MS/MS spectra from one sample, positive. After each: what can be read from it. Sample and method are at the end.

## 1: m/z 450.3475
strong (>30%): 212.118 [C13H14N3+]
medium (5-30%): 89.060 94.065 [C6H8N+] 119.060 [C7H7N2+] 133.086 195.091 [C13H11N2+] 213.121 256.263 [C16H34NO+] 368.352 450.348 [C29H44N3O+ precursor]
weak (<5%): 57.071 [C4H9+] 71.086 357.289 369.355
Interpretation: C29H44N3O+; most likely C29H43N3O as [M+H]+. No structure assigned. Estimated probability 0.92. Retention 55.5 min.
Chance of each structure for C29H43N3O [M+H]+: CCCCCCCCCCCCCCCC(=O)NC(=Nc1ccccc1)Nc1ccccc1 (in silico) (22%); not listed (78%)

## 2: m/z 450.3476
strong (>30%): 212.118 [C13H14N3+]
medium (5-30%): 89.060 94.065 [C6H8N+] 119.060 [C7H7N2+] 133.086 195.091 [C13H11N2+] 213.121 256.263 [C16H34NO+] 450.348 [C29H44N3O+ precursor]
weak (<5%): 57.071 [C4H9+] 71.086 95.086 239.148 357.290 [C23H37N2O+ (loss of C6H7N)]
Interpretation: C29H44N3O+; most likely C29H43N3O as [M+H]+. No structure assigned. Estimated probability 0.93. Retention 55.3 min.
Chance of each structure for C29H43N3O [M+H]+: CCCCCCCCCCCCCCCC(=O)NC(=Nc1ccccc1)Nc1ccccc1 (in silico) (22%); not listed (78%)

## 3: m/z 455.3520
strong (>30%): 219.174 [C15H23O+]
medium (5-30%): 57.071 [C4H9+] 81.070 [C6H9+] 89.060 93.070 [C7H9+] 95.086 [C7H11+] 105.070 [C8H9+] 107.086 [C8H11+] 109.101 [C8H13+] 113.096 [C7H13O+] 119.086 [C9H11+] 121.101 [C9H13+] 133.086 133.101 [C10H13+] 135.117 [C10H15+] 145.101 [C11H13+] 159.117 [C12H15+] 161.133 [C12H17+] 220.178 227.200 [C14H27O2+] 242.247 256.263
Interpretation: Composition C30H47O3+; not identified further. Estimated probability 0.99. Retention 55.6 min.

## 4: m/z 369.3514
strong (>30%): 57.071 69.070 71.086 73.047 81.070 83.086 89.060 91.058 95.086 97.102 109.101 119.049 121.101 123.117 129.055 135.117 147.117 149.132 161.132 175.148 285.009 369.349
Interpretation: Unknown. Retention 55.5 min.

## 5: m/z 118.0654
strong (>30%): 53.039 [C4H5+ (loss of C4H3N)] 72.045 91.055 [C7H7+ (loss of HCN)] 95.049 118.065 [C8H8N+ precursor]
medium (5-30%): 58.066 59.074 72.081 74.097 76.040 100.076 100.112 105.045
weak (<5%): 57.070 65.039 [C5H5+ (loss of C3H3N)] 76.933 77.039 [C6H5+ (loss of C2H3N)] 81.034 88.076 92.050 115.054 116.107
Interpretation: Composition C8H8N+; not identified further. Estimated probability 0.90. Retention 55.5 min.

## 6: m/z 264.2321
strong (>30%): 219.174 [C15H23O+ (loss of C2H7N)]
medium (5-30%): 69.070 [C5H9+] 81.070 [C6H9+] 83.086 [C6H11+] 95.086 [C7H11+] 97.101 [C7H13+] 109.101 [C8H13+] 119.060 146.071 195.091 220.177 264.232 [C17H30NO+ precursor]
weak (<5%): 57.071 [C4H9+] 67.055 121.101 135.117 160.987 225.042
Interpretation: Composition C17H30NO+; not identified further. Class: Benzene and substituted derivatives. Estimated probability 0.92. Retention 55.5 min.

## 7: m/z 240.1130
strong (>30%): 89.060 94.065 [C6H8N+] 119.060 [C7H7N2+] 122.060 [C7H8NO+] 195.091 [C13H11N2+ (loss of CH3NO)] 223.086 [C14H11N2O+ (loss of NH3)] 240.113 [C14H14N3O+ precursor]
medium (5-30%): 57.071 [C4H9+] 69.070 [C5H9+] 71.086 81.070 [C6H9+] 104.050 [C7H6N+] 120.064 133.086 137.071 [C7H9N2O+] 147.055 [C8H7N2O+ (loss of C6H7N)] 196.095 200.201 200.237 212.118 [C13H14N3+ (loss of CO)] 219.174 224.090
Interpretation: C14H14N3O+; most likely C14H13N3O as [M+H]+. No structure assigned. Estimated probability 0.95. Retention 55.6 min.

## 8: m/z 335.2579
strong (>30%): 88.022 165.127 [C11H17O+]
medium (5-30%): 55.055 [C4H7+] 57.071 [C4H9+] 67.055 [C5H7+] 69.070 [C5H9+] 71.086 [C5H11+] 81.070 [C6H9+] 83.086 [C6H11+] 89.060 95.086 [C7H11+] 97.102 [C7H13+] 99.081 [C6H11O+] 109.101 [C8H13+] 121.101 [C9H13+] 123.117 [C9H15+] 166.131 189.005 335.258 [C21H35O3+ precursor]
weak (<5%): 119.085 [C9H11+] 133.101 [C10H13+] 219.174 [C15H23O+]
Interpretation: Composition C21H35O3+; not identified further. Estimated probability 1.00. Retention 55.4 min.

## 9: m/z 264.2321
strong (>30%): 219.174 [C15H23O+ (loss of C2H7N)]
medium (5-30%): 69.070 [C5H9+] 81.070 [C6H9+] 83.086 [C6H11+] 95.086 [C7H11+] 97.102 [C7H13+] 109.101 [C8H13+] 119.061 195.091 220.177
weak (<5%): 57.071 [C4H9+] 67.055 121.101 135.117 [C10H15+] 146.071 225.043 264.232 [C17H30NO+ precursor]
Interpretation: Composition C17H30NO+; not identified further. Class: Benzene and substituted derivatives. Estimated probability 0.92. Retention 55.7 min.

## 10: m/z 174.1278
strong (>30%): 174.127 [C12H16N+ precursor]
medium (5-30%): 98.985 119.085 [C9H11+ (loss of C3H5N)] 132.081 [C9H10N+ (loss of C3H6)] 133.065 133.101 [C10H13+ (loss of C2H3N)] 133.930 151.940 172.169
weak (<5%): 55.055 [C4H7+] 88.022 105.070 [C8H9+ (loss of C4H7N)] 117.969 118.065 [C8H8N+ (loss of C4H8)] 128.143 130.032 131.085 [C10H11+ (loss of C2H5N)] 145.101 [C11H13+ (loss of CH3N)] 147.117 [C11H15+ (loss of HCN)] 157.101 [C12H13+ (loss of NH3)] 159.104 [C11H13N+•] 172.111
Interpretation: Composition C12H16N+; not identified further. Estimated probability 0.99. Retention 55.5 min.

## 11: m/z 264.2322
strong (>30%): 219.174 [C15H23O+ (loss of C2H7N)]
medium (5-30%): 69.070 [C5H9+] 81.070 [C6H9+] 83.086 [C6H11+] 95.086 [C7H11+] 97.101 [C7H13+] 109.101 [C8H13+] 119.060 121.101 [C9H13+] 146.071 195.091 220.177
weak (<5%): 57.071 [C4H9+] 123.117 135.117 149.012 225.042 264.232 [C17H30NO+ precursor]
Interpretation: Composition C17H30NO+; not identified further. Estimated probability 0.92. Retention 55.3 min.

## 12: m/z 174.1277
strong (>30%): 174.127 [C12H16N+ precursor]
medium (5-30%): 98.984 119.086 [C9H11+ (loss of C3H5N)] 131.086 [C10H11+ (loss of C2H5N)] 132.081 [C9H10N+ (loss of C3H6)] 133.065 133.101 [C10H13+ (loss of C2H3N)] 133.930 151.941
weak (<5%): 55.055 [C4H7+] 57.070 [C4H9+] 81.070 [C6H9+ (loss of C6H7N)] 88.022 105.070 [C8H9+ (loss of C4H7N)] 118.065 [C8H8N+ (loss of C4H8)] 128.143 145.101 [C11H13+ (loss of CH3N)] 147.117 [C11H15+ (loss of HCN)] 159.104 [C11H13N+•] 172.111 172.169 172.206
Interpretation: Composition C12H16N+; not identified further. Estimated probability 0.93. Retention 55.4 min.

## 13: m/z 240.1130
strong (>30%): 89.060 94.065 [C6H8N+] 119.060 [C7H7N2+] 122.060 [C7H8NO+] 195.091 [C13H11N2+ (loss of CH3NO)] 223.086 [C14H11N2O+ (loss of NH3)] 240.113 [C14H14N3O+ precursor]
medium (5-30%): 57.071 [C4H9+] 69.071 [C5H9+] 71.086 81.070 [C6H9+] 83.086 95.086 104.050 [C7H6N+] 120.064 137.071 [C7H9N2O+] 147.055 [C8H7N2O+ (loss of C6H7N)] 196.095 200.201 200.237 212.118 [C13H14N3+ (loss of CO)] 219.174
Interpretation: C14H14N3O+; most likely C14H13N3O as [M+H]+. No structure assigned. Estimated probability 0.95. Retention 55.4 min.

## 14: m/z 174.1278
strong (>30%): 174.127 [C12H16N+ precursor]
medium (5-30%): 98.985 119.086 [C9H11+ (loss of C3H5N)] 131.086 [C10H11+ (loss of C2H5N)] 132.081 [C9H10N+ (loss of C3H6)] 133.065 133.101 [C10H13+ (loss of C2H3N)] 133.930 151.941 172.169
weak (<5%): 55.055 [C4H7+] 57.070 [C4H9+] 81.070 [C6H9+ (loss of C6H7N)] 88.022 91.054 [C7H7+ (loss of C5H9N)] 105.070 [C8H9+ (loss of C4H7N)] 118.065 [C8H8N+ (loss of C4H8)] 128.143 145.101 [C11H13+ (loss of CH3N)] 147.116 [C11H15+ (loss of HCN)] 159.104 [C11H13N+•] 172.111
Interpretation: Composition C12H16N+; not identified further. Estimated probability 0.99. Retention 55.8 min.

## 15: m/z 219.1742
strong (>30%): 219.174 [C15H23O+ precursor]
medium (5-30%): 203.143 [C14H19O+ (loss of CH4)]
weak (<5%): 121.101 [C9H13+ (loss of C6H10O)] 204.146 205.159 [C14H21O+ (loss of CH2)]
Interpretation: Composition C15H23O+; not identified further. Possibly formed in the source. Estimated probability 0.99. Retention 55.8 min.

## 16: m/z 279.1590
strong (>30%): 149.023 [C8H5O3+] 219.174
medium (5-30%): 57.071 [C4H9+] 67.055 [C5H7+] 69.070 [C5H9+] 81.070 [C6H9+] 83.086 [C6H11+] 95.086 [C7H11+] 109.101 [C8H13+] 150.027 156.890 174.900 192.911 210.921 215.927 220.178 249.091
weak (<5%): 71.086 97.101 121.101 [C9H13+] 123.117 [C9H15+] 236.172
Interpretation: C16H23O4+; most likely C16H22O4 as [M+H]+. No structure assigned. Class: Benzene and substituted derivatives. Estimated probability 0.98. Retention 55.5 min.
Chance of each structure for C16H22O4 [M+H]+: Dibutyl phthalate, CCCCOC(=O)c1ccccc1C(=O)OCCCC (18%); Diisobutyl phthalate, CC(C)COC(=O)c1ccccc1C(=O)OCC(C)C (6%); MEHP, CCCCC(CC)COC(=O)c1ccccc1C(=O)O (3%); not listed (73%)

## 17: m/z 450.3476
strong (>30%): 212.118 [C13H14N3+]
medium (5-30%): 89.060 94.065 [C6H8N+] 119.060 [C7H7N2+] 133.086 195.092 [C13H11N2+] 213.121 256.263 [C16H34NO+] 368.352 450.348 [C29H44N3O+ precursor]
weak (<5%): 57.071 [C4H9+] 71.086 [C5H11+] 311.294 357.289 369.355
Interpretation: C29H44N3O+; most likely C29H43N3O as [M+H]+. No structure assigned. Estimated probability 0.92. Retention 55.7 min.
Chance of each structure for C29H43N3O [M+H]+: CCCCCCCCCCCCCCCC(=O)NC(=Nc1ccccc1)Nc1ccccc1 (in silico) (22%); not listed (78%)

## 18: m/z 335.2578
strong (>30%): 83.050 [C5H7O+]
medium (5-30%): 65.039 [C5H5+] 88.022 109.065 [C7H9O+] 141.070 [C11H9+] 151.015 159.080 [C11H11O+] 163.015 175.015 227.046 279.195 [C17H27O3+ (loss of C4H8)] 335.258 [C21H35O3+ precursor]
weak (<5%): 55.055 81.070 95.086 98.984 181.026 317.247
Interpretation: Composition C21H35O3+; not identified further. Estimated probability 0.98. Retention 55.8 min.
Chance of each structure for C21H34O3 [M+H]+: CC(C)=CC(=O)CCC(C)=CCCC(C)=CCOC1CCCCO1 (10%); CCCCCC(O)C=CC#CCCC1CC1CCCCC(=O)OC (6%); not listed (84%)

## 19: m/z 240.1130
strong (>30%): 94.065 [C6H8N+] 119.060 [C7H7N2+] 122.060 [C7H8NO+] 195.092 [C13H11N2+ (loss of CH3NO)] 223.086 [C14H11N2O+ (loss of NH3)] 240.113 [C14H14N3O+ precursor]
medium (5-30%): 57.071 [C4H9+] 69.071 [C5H9+] 71.086 81.070 [C6H9+] 89.060 95.086 104.050 [C7H6N+] 120.064 133.086 137.071 [C7H9N2O+] 147.055 [C8H7N2O+ (loss of C6H7N)] 196.095 200.201 200.237 212.118 [C13H14N3+ (loss of CO)] 219.174
Interpretation: C14H14N3O+; most likely C14H13N3O as [M+H]+. No structure assigned. Estimated probability 0.95. Retention 55.7 min.

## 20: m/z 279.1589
strong (>30%): 149.023 [C8H5O3+] 219.174
medium (5-30%): 57.071 [C4H9+] 67.055 [C5H7+] 69.071 [C5H9+] 71.086 [C5H11+] 81.070 [C6H9+] 83.086 [C6H11+] 95.086 [C7H11+] 109.101 [C8H13+] 123.117 [C9H15+] 150.027 174.900 192.911 210.921 215.927 220.177 249.091
weak (<5%): 93.070 121.101 [C9H13+] 156.890 236.172
Interpretation: C16H23O4+; most likely C16H22O4 as [M+H]+. No structure assigned. Class: Benzene and substituted derivatives. Estimated probability 0.98. Retention 55.7 min.
Chance of each structure for C16H22O4 [M+H]+: Dibutyl phthalate, CCCCOC(=O)c1ccccc1C(=O)OCCCC (18%); Diisobutyl phthalate, CC(C)COC(=O)c1ccccc1C(=O)OCC(C)C (6%); MEHP, CCCCC(CC)COC(=O)c1ccccc1C(=O)O (3%); not listed (73%)

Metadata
Source: Nelumbo nucifera
Instrument: Q Exactive
Study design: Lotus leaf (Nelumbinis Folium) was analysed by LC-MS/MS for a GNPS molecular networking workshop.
Method: Q Exactive
Material: leaf
Data set: Workshop molecular network
Tags: Lotus leaf (Nelumbinis Folium), GNPS
MassIVE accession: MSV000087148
